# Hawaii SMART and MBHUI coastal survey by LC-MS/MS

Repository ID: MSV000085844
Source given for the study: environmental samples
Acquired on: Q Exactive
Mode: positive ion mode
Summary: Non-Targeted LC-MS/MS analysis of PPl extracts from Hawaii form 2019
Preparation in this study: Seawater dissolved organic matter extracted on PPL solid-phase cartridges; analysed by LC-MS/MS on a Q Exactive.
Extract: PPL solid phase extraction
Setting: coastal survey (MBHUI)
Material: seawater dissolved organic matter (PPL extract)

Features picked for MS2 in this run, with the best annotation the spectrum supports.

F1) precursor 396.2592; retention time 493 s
361.2017 (5)
303.1813 (9) C15H27O6+ (loss of C3H11NO2)
201.1122 (60) C10H17O4+ (loss of C8H21NO4)
169.0859 (7) C9H13O3+
161.1176 (12) C8H17O3+
143.0702 (5) C7H11O3+
135.1016 (4)
129.0549 (7) C6H9O3+
117.0913 (100) C6H13O2+
115.0757 (4) C6H11O2+
111.0445 (14) C6H7O2+
103.0758 (91) C5H11O2+
91.0547 (4) C7H7+
83.0496 (5) C5H7O+
ID: C18H38NO8+; most likely C18H34O8 as [M+NH4]+. No structure assigned. Confidence 0.97.
Chance of each structure for C18H34O8 [M+NH4]+: COCCOCCCOC(=O)CCCCC(=O)OCCCOCCOC (in silico) (15%); not listed (85%)

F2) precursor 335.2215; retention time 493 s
335.2220 (100) C20H31O4+ (precursor)
317.2122 (78) C20H29O3+ (loss of H2O)
317.1750 (42)
305.2114 (33) C19H29O3+ (loss of CH2O)
299.2010 (42) C20H27O2+ (loss of 2 H2O)
205.1227 (31) C13H17O2+ (loss of C7H14O2)
173.1329 (47) C13H17+ (loss of C7H14O4)
159.1168 (30) C12H15+ (loss of C8H16O4)
145.1015 (30) C11H13+ (loss of C9H18O4)
133.1014 (38) C10H13+
119.0859 (46) C9H11+
109.1016 (36) C8H13+
107.0859 (41) C8H11+
95.0861 (41) C7H11+
ID: C20H31O4+; most likely C20H30O4 as [M+H]+. No structure assigned. Confidence 0.79.

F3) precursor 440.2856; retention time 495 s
347.2067 (3)
303.1807 (5)
289.1646 (17)
201.1124 (6) C10H17O4+
187.0968 (7) C9H15O4+
175.1331 (14) C9H19O3+
173.0809 (5) C8H13O4+
161.1172 (7) C8H17O3+
147.1014 (4) C7H15O3+
117.0913 (100) C6H13O2+
113.0600 (4)
103.0758 (52) C5H11O2+
101.0602 (6) C5H9O2+
91.0547 (3)
ID: C20H42NO9+; most likely C20H38O9 as [M+NH4]+. No structure assigned. Confidence 0.96.

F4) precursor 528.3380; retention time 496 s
333.1904 (5)
289.1649 (4) C14H25O6+
203.0667 (2)
202.0634 (4)
175.1330 (2)
173.0808 (2)
161.1173 (16) C8H17O3+
147.1016 (22) C7H15O3+
121.0860 (3)
117.0913 (12) C6H13O2+
113.0601 (2)
103.0758 (100) C5H11O2+
ID: C24H50NO11+; most likely C24H46O11 as [M+NH4]+. No structure assigned. Confidence 0.99.

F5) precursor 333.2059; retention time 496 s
333.2059 (100) C20H29O4+ (precursor)
315.1963 (41) C20H27O3+ (loss of H2O)
315.1594 (20)
297.1856 (22) C20H25O2+ (loss of 2 H2O)
287.2014 (26) C19H27O2+ (loss of CH2O2)
269.1906 (19) C19H25O+ (loss of CH2O2 + H2O)
173.1334 (18) C13H17+ (loss of C7H12O4)
154.1226 (18)
145.1014 (22) C11H13+ (loss of C9H16O4)
119.0859 (27) C9H11+
109.1016 (24) C8H13+
107.0861 (24) C8H11+
105.0706 (18) C8H9+
81.0705 (19) C6H9+
ID: The ion is C20H29O4+. Confidence 1.00.

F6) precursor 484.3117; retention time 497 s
333.1912 (4)
289.1646 (9)
175.1331 (8) C9H19O3+
173.0810 (4)
161.1173 (18) C8H17O3+
121.0862 (3)
117.0914 (41) C6H13O2+
113.0601 (3)
103.0759 (100) C5H11O2+
ID: C22H46NO10+; most likely C22H42O10 as [M+NH4]+. No structure assigned. Confidence 0.96.

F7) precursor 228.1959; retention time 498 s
228.1959 (10) C13H26NO2+ (precursor)
193.1588 (26) C13H21O+ (loss of H2O + NH3)
175.1482 (67) C13H19+ (loss of 2 H2O + NH3)
151.1481 (10) C11H19+ (loss of C2H7NO2)
147.1169 (14) C11H15+ (loss of C2H11NO2)
133.1013 (24) C10H13+ (loss of C3H13NO2)
119.0858 (18) C9H11+ (loss of C4H15NO2)
111.0808 (10) C7H11O+ (loss of C6H15NO)
109.1016 (64) C8H13+ (loss of C5H13NO2)
97.1017 (25) C7H13+ (loss of C6H13NO2)
95.0861 (100) C7H11+ (loss of C6H15NO2)
93.0704 (14) C7H9+ (loss of C6H17NO2)
83.0861 (35) C6H11+ (loss of C7H15NO2)
81.0705 (40) C6H9+ (loss of C7H17NO2)
ID: The ion is C13H26NO2+. Confidence 1.00.

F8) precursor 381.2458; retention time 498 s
381.2466 (100) C22H37O3S+ (precursor)
205.1588 (8) C14H21O+ (loss of C8H16O2S)
177.1274 (13) C12H17O+
161.1325 (8) C12H17+
133.1013 (10) C10H13+
121.1016 (12) C9H13+
121.0651 (8) C8H9O+
107.0860 (9) C8H11+
105.0703 (11) C8H9+
95.0860 (13) C7H11+
93.0705 (18) C7H9+
91.0548 (8) C7H7+
81.0705 (15) C6H9+
79.0549 (10) C6H7+
ID: Formula only (level 4): ion C22H37O3S+; adduct uncertain.

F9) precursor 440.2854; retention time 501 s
289.1645 (14)
187.0965 (8) C9H15O4+
175.1329 (16) C9H19O3+
173.0809 (3)
161.1174 (3)
129.0547 (2)
117.0913 (100) C6H13O2+
113.0600 (3)
103.0758 (19) C5H11O2+
101.0602 (2)
ID: C20H42NO9+; most likely C20H38O9 as [M+NH4]+. No structure assigned. Confidence 0.97.

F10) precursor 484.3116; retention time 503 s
333.1909 (4)
289.1646 (9)
175.1330 (7) C9H19O3+
173.0812 (3)
161.1173 (19) C8H17O3+
147.1016 (2)
121.0861 (3)
117.0913 (37) C6H13O2+
113.0600 (3)
103.0758 (100) C5H11O2+
ID: C22H46NO10+; most likely C22H42O10 as [M+NH4]+. No structure assigned. Confidence 0.96.

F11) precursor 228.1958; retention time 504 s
228.1967 (10) C13H26NO2+ (precursor)
193.1589 (26) C13H21O+ (loss of H2O + NH3)
175.1483 (61) C13H19+ (loss of 2 H2O + NH3)
151.1481 (10) C11H19+ (loss of C2H7NO2)
147.1169 (13) C11H15+ (loss of C2H11NO2)
133.1014 (23) C10H13+ (loss of C3H13NO2)
119.0858 (19) C9H11+ (loss of C4H15NO2)
111.0808 (11) C7H11O+ (loss of C6H15NO)
109.1016 (61) C8H13+ (loss of C5H13NO2)
97.1017 (24) C7H13+ (loss of C6H13NO2)
95.0861 (100) C7H11+ (loss of C6H15NO2)
93.0704 (13) C7H9+ (loss of C6H17NO2)
83.0862 (33) C6H11+ (loss of C7H15NO2)
81.0705 (44) C6H9+ (loss of C7H17NO2)
ID: The ion is C13H26NO2+. Confidence 1.00.

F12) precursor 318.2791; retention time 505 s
318.2786 (100) C21H36NO+ (precursor)
300.2002 (2)
290.1742 (5)
272.2079 (1)
226.2166 (29) C14H28NO+ (loss of C7H8)
190.0869 (2)
183.1749 (2) C12H23O+ (loss of C9H13N)
164.1071 (29) C10H14NO+ (loss of C11H22)
121.0647 (1)
111.0442 (1)
109.1012 (2)
95.0860 (2) C7H11+
91.0548 (43) C7H7+
81.0704 (2)
ID: The ion is C21H36NO+. Confidence 0.99.

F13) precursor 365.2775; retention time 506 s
365.2770 (100) C19H38N2NaO3+ (precursor)
347.1852 (3)
319.1434 (2)
307.2720 (60) C17H36N2NaO+ (loss of C2H2O2)
283.1697 (1)
262.2142 (47) C15H29NNaO+ (loss of C4H9NO2)
240.2322 (33) C15H30NO+ (loss of C4H8NNaO2)
126.0528 (49) C4H9NNaO2+
125.0963 (3) C8H13O+
119.0856 (1)
109.1016 (2)
107.0860 (2)
95.0861 (3) C7H11+
81.0705 (2)
ID: [M+Na]+ of C19H38N2O3: Lauramidopropyl betaine, CCCCCCCCCCCC(=O)NCCC[N+](C)(C)CC(=O)[O-], or an isomer much like it. Confidence 0.92.
Chance of each structure for C19H38N2O3 [M+Na]+: Lauramidopropyl betaine, CCCCCCCCCCCC(=O)NCCC[N+](C)(C)CC(=O)[O-] (92%); not listed (8%)

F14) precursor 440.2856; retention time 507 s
289.1648 (15)
187.0966 (9) C9H15O4+
175.1329 (17) C9H19O3+
173.0809 (4)
161.1172 (3)
129.0548 (2)
117.0913 (100) C6H13O2+
113.0599 (3)
103.0758 (21) C5H11O2+
101.0601 (3)
ID: C20H42NO9+; most likely C20H38O9 as [M+NH4]+. No structure assigned. Confidence 0.97.

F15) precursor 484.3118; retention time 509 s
333.1912 (4)
289.1642 (9)
187.0967 (2)
175.1327 (7) C9H19O3+
173.0813 (2)
161.1174 (19) C8H17O3+
147.1018 (3)
121.0866 (3)
117.0913 (37) C6H13O2+
113.0602 (2)
103.0758 (100) C5H11O2+
89.0604 (2)
83.0862 (2)
ID: C22H46NO10+; most likely C22H42O10 as [M+NH4]+. No structure assigned. Confidence 0.96.

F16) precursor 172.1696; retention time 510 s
172.1696 (100) C10H22NO+ (precursor)
154.1225 (1)
130.1591 (20) C8H20N+ (loss of C2H2O)
128.0705 (1)
116.1072 (20) C6H14NO+ (loss of C4H8)
109.1015 (2) C8H13+ (loss of C2H9NO)
ID: C10H22NO+; most likely C10H21NO as [M+H]+. No structure assigned. Confidence 0.98.
Chance of each structure for C10H21NO [M+H]+: N,N-Dibutylacetamide, CCCCN(CCCC)C(C)=O (17%); not listed (83%)

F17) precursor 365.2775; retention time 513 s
365.2768 (100) C19H38N2NaO3+ (precursor)
347.1848 (5)
329.1738 (3)
319.1415 (4)
307.2720 (60) C17H36N2NaO+ (loss of C2H2O2)
301.1330 (3)
262.2141 (46) C15H29NNaO+ (loss of C4H9NO2)
240.2322 (35) C15H30NO+ (loss of C4H8NNaO2)
126.0527 (45) C4H9NNaO2+
125.0964 (5) C8H13O+
109.1015 (3) C8H13+
107.0859 (5) C8H11+
95.0860 (4) C7H11+
81.0705 (3) C6H9+
ID: [M+Na]+ of C19H38N2O3: Lauramidopropyl betaine, CCCCCCCCCCCC(=O)NCCC[N+](C)(C)CC(=O)[O-], or an isomer much like it. Confidence 0.90.
Chance of each structure for C19H38N2O3 [M+Na]+: Lauramidopropyl betaine, CCCCCCCCCCCC(=O)NCCC[N+](C)(C)CC(=O)[O-] (90%); not listed (10%)

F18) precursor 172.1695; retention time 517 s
172.1695 (100) C10H22NO+ (precursor)
154.1222 (2)
130.1591 (20) C8H20N+ (loss of C2H2O)
128.0705 (1)
116.1072 (19) C6H14NO+ (loss of C4H8)
109.1016 (4) C8H13+ (loss of C2H9NO)
102.0918 (1)
95.0857 (1)
84.0813 (1)
ID: C10H22NO+; most likely C10H21NO as [M+H]+. No structure assigned. Confidence 0.96.
Chance of each structure for C10H21NO [M+H]+: N,N-Dibutylacetamide, CCCCN(CCCC)C(C)=O (14%); not listed (86%)

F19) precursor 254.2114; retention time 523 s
254.2123 (100) C15H28NO2+ (precursor)
236.2013 (17) C15H26NO+ (loss of H2O)
208.2061 (59) C14H26N+ (loss of CH2O2)
191.1794 (18) C14H23+ (loss of CH5NO2)
152.1434 (22) C10H18N+ (loss of C5H10O2)
138.1279 (15) C9H16N+ (loss of C6H12O2)
135.1170 (23) C10H15+ (loss of C5H13NO2)
121.1015 (23) C9H13+ (loss of C6H15NO2)
109.1016 (30) C8H13+ (loss of C7H15NO2)
107.0860 (14) C8H11+ (loss of C7H17NO2)
95.0861 (40) C7H11+ (loss of C8H17NO2)
93.0705 (14) C7H9+ (loss of C8H19NO2)
83.0861 (16) C6H11+ (loss of C9H17NO2)
81.0705 (25) C6H9+ (loss of C9H19NO2)
ID: The ion is C15H28NO2+. Confidence 0.99.

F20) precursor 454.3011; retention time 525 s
303.1804 (38)
245.1388 (3)
225.1855 (4) C14H25O2+
201.1120 (7) C10H17O4+
187.0965 (3)
175.1330 (17) C9H19O3+
169.0860 (12) C9H13O3+
138.1276 (3)
129.0549 (4)
123.0808 (3)
117.0913 (100) C6H13O2+
111.0446 (8) C6H7O2+
103.0758 (10) C5H11O2+
95.0861 (3)
ID: C21H44NO9+; most likely C21H40O9 as [M+NH4]+. No structure assigned. Confidence 0.97.

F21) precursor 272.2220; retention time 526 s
254.2115 (100) C15H28NO2+ (loss of H2O)
237.1849 (5) C15H25O2+ (loss of H2O + NH3)
236.2006 (9)
208.2062 (23) C14H26N+ (loss of CH2O2 + H2O)
191.1795 (9) C14H23+ (loss of CH7NO3)
166.1592 (5) C11H20N+ (loss of C4H10O3)
152.1434 (7) C10H18N+ (loss of C5H12O3)
138.1278 (7) C9H16N+ (loss of C6H14O3)
135.1169 (8) C10H15+ (loss of C5H15NO3)
121.1014 (8) C9H13+ (loss of C6H17NO3)
109.1015 (11) C8H13+ (loss of C7H17NO3)
95.0861 (14) C7H11+ (loss of C8H19NO3)
83.0861 (5) C6H11+ (loss of C9H19NO3)
81.0705 (9) C6H9+ (loss of C9H21NO3)
ID: C15H30NO3+; most likely C15H29NO3 as [M+H]+. No structure assigned. Confidence 0.98.
Chance of each structure for C15H29NO3 [M+H]+: 15-amino-15-oxopentadecanoic acid, NC(=O)CCCCCCCCCCCCCC(=O)O (in silico) (16%); not listed (84%)

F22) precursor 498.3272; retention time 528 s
347.2074 (9)
303.1798 (14)
201.1122 (3)
187.0961 (2)
179.1282 (2)
175.1334 (7) C9H19O3+
169.0863 (7) C9H13O3+
161.1174 (14) C8H17O3+
147.1019 (3)
129.0546 (2)
117.0913 (33) C6H13O2+
111.0444 (5) C6H7O2+
103.0758 (100) C5H11O2+
101.0602 (9) C5H9O2+
ID: C23H48NO10+; most likely C23H44O10 as [M+NH4]+. No structure assigned. Confidence 0.96.

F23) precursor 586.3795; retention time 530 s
391.2328 (2)
333.1909 (2)
289.1654 (2)
175.1331 (2)
173.0814 (2)
161.1173 (15) C8H17O3+
147.1017 (19) C7H15O3+
117.0913 (10) C6H13O2+
113.0600 (2)
103.0758 (100) C5H11O2+
ID: C27H56NO12+; most likely C27H52O12 as [M+NH4]+. No structure assigned. Confidence 0.99.

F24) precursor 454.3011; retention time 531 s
303.1803 (33)
245.1382 (3)
201.1124 (12) C10H17O4+
193.1438 (2)
187.0968 (3)
175.1331 (17) C9H19O3+
169.0861 (10) C9H13O3+
161.1173 (3)
129.0549 (3)
117.0913 (100) C6H13O2+
111.0445 (8) C6H7O2+
103.0758 (24) C5H11O2+
83.0498 (2)
ID: C21H44NO9+; most likely C21H40O9 as [M+NH4]+. No structure assigned. Confidence 0.98.

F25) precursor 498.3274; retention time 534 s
347.2067 (14)
303.1801 (9)
289.1651 (12)
201.1125 (2)
175.1330 (29) C9H19O3+
173.0809 (6) C8H13O4+
169.0863 (4)
161.1175 (9) C8H17O3+
117.0914 (100) C6H13O2+
113.0601 (6) C6H9O2+
111.0445 (3)
103.0759 (68) C5H11O2+
101.0602 (7) C5H9O2+
87.0448 (2)
ID: C23H48NO10+; most likely C23H44O10 as [M+NH4]+. No structure assigned. Confidence 0.94.

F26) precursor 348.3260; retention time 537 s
348.3262 (100) C23H42NO+ (precursor)
331.1907 (1)
256.2635 (24) C16H34NO+ (loss of C7H8)
240.2685 (2) C16H34N+ (loss of C7H8O)
238.2527 (1)
91.0548 (41) C7H7+
ID: The ion is C23H42NO+. Class: Benzene and substituted derivatives. Confidence 1.00.

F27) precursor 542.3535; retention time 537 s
347.2059 (3)
333.1906 (4)
289.1645 (5) C14H25O6+
175.1329 (9) C9H19O3+
173.0808 (3)
161.1173 (17) C8H17O3+
121.0863 (2)
117.0913 (35) C6H13O2+
113.0599 (3)
103.0758 (100) C5H11O2+
ID: C25H52NO11+; most likely C25H48O11 as [M+NH4]+. No structure assigned. Confidence 0.96.

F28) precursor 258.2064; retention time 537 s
226.1802 (100) C13H24NO2+ (loss of CH4O)
223.1694 (7) C14H23O2+ (loss of H2O + NH3)
208.1697 (10) C13H22NO+ (loss of CH6O2)
181.1588 (11) C12H21O+ (loss of C2H7NO2)
180.1747 (26) C12H22N+ (loss of C2H6O3)
173.1325 (8) C13H17+ (loss of CH11NO3)
163.1482 (24) C12H19+ (loss of C2H9NO3)
121.1014 (9) C9H13+ (loss of C5H15NO3)
107.0859 (10) C8H11+ (loss of C6H17NO3)
97.1004 (6)
95.0849 (9) C7H11+ (loss of C7H17NO3)
93.0692 (5) C7H9+ (loss of C7H19NO3)
83.0850 (9) C6H11+ (loss of C8H17NO3)
81.0693 (11) C6H9+ (loss of C8H19NO3)
ID: C14H28NO3+; most likely C14H27NO3 as [M+H]+. No structure assigned. Confidence 0.99.
Chance of each structure for C14H27NO3 [M+H]+: COC(=O)CCCCCCCCCCCC(N)=O (in silico) (9%); 14-amino-14-oxotetradecanoic acid, NC(=O)CCCCCCCCCCCCC(=O)O (in silico) (3%); not listed (88%)

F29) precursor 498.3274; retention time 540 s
347.2066 (7)
289.1645 (14)
175.1331 (26) C9H19O3+
173.0810 (5) C8H13O4+
117.0914 (100) C6H13O2+
113.0602 (4)
103.0759 (8) C5H11O2+
ID: C23H48NO10+; most likely C23H44O10 as [M+NH4]+. No structure assigned. Confidence 0.94.

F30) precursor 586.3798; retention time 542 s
586.3788 (2) C27H56NO12+ (precursor)
333.1906 (4)
289.1642 (4)
175.1339 (5) C9H19O3+
173.0811 (4)
161.1172 (12) C8H17O3+
147.1015 (32) C7H15O3+
121.0864 (3)
117.0914 (24) C6H13O2+
113.0601 (4)
109.1018 (2)
103.0758 (100) C5H11O2+
89.0604 (3)
87.0447 (3)
ID: C27H56NO12+; most likely C27H52O12 as [M+NH4]+. No structure assigned. Confidence 0.98.

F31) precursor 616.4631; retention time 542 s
447.3466 (2)
291.2177 (3)
233.1747 (17) C12H25O4+
175.1329 (44) C9H19O3+
117.0913 (100) C6H13O2+
115.0757 (16) C6H11O2+
101.0966 (4) C6H13O+
99.0809 (4) C6H11O+
97.0654 (3)
89.0604 (2)
ID: [M+NH4]+ of C30H62O11: PPG (10), CC(O)COC(C)COC(C)COC(C)COC(C)COC(C)COC(C)COC(C)COC(C)COC(C)CO, or an isomer much like it. Class: Organooxygen compounds. Confidence 0.94.
Chance of each structure for C30H62O11 [M+NH4]+: PPG (10), CC(O)COC(C)COC(C)COC(C)COC(C)COC(C)COC(C)COC(C)COC(C)COC(C)CO (48%); CC(O)COC(C)COC(C)COC(C)COC(C)COCC(C)OCC(C)OCC(C)OCC(C)OCC(C)O (10%); not listed (42%)

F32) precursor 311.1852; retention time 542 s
293.1752 (5) C17H25O4+ (loss of H2O)
255.1226 (11) C13H19O5+ (loss of C4H8)
237.1121 (73) C13H17O4+ (loss of C4H10O)
209.1172 (100) C12H17O3+ (loss of C5H10O2)
199.0732 (5)
191.1067 (5) C12H15O2+ (loss of C5H12O3)
181.1224 (3)
181.0497 (4) C9H9O4+ (loss of C8H18O)
153.0547 (10) C8H9O3+ (loss of C9H18O2)
111.0447 (5) C6H7O2+
109.1016 (3)
103.0758 (13) C5H11O2+
95.0861 (4)
81.0704 (4)
ID: Best ion formula, uncertain: C17H27O5+. Confidence 0.83.

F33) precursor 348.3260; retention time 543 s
348.3261 (100) C23H42NO+ (precursor)
331.1905 (1)
313.1782 (1)
256.2635 (22) C16H34NO+ (loss of C7H8)
240.2690 (3) C16H34N+ (loss of C7H8O)
238.2526 (2)
92.0582 (1)
91.0548 (40) C7H7+
ID: The ion is C23H42NO+. Class: Benzene and substituted derivatives. Confidence 1.00.
